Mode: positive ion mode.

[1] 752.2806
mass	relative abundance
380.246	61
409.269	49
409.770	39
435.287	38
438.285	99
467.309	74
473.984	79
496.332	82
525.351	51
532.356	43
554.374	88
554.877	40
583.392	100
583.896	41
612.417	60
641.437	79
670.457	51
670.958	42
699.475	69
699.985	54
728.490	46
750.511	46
Unassigned. Retention time: 11.7 min.

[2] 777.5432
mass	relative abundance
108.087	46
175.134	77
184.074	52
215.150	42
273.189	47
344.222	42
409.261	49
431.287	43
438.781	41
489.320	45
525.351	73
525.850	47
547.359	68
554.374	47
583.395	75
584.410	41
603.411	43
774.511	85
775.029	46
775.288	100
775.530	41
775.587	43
Not annotated. Retention time: 11.7 min.

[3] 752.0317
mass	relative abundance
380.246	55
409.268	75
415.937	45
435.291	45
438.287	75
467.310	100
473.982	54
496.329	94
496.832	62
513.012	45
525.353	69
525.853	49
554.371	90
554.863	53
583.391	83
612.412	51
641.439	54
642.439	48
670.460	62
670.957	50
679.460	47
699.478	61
Not annotated. Retention time: 11.7 min.

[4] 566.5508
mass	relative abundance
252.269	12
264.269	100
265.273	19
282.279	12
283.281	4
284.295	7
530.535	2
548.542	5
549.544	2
Assigned ions: 282.279 C18H36NO+, 264.269 C18H34N+, 252.269 C17H34N+. Fragments are those of a ceramide. Mass fits Cer 18:1;O2/18:0, C36H71NO3, as [M+H]+. Retention time: 12.1 min.

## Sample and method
Source given for the study: food metagenome
MS platform: maXis
Preparation in this study: Ethanol extraction of food samples; C18 reversed-phase UHPLC, Bruker maXis Impact QTOF, positive-mode data-dependent LC-MS/MS.
Method: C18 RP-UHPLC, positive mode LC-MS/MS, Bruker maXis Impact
Food description: 42badult
Extract: ethanol
Material: Grain_mixtures_zoo_foods_corn_base
Dataset: GFOP - Food - Plate22 grain complex
MassIVE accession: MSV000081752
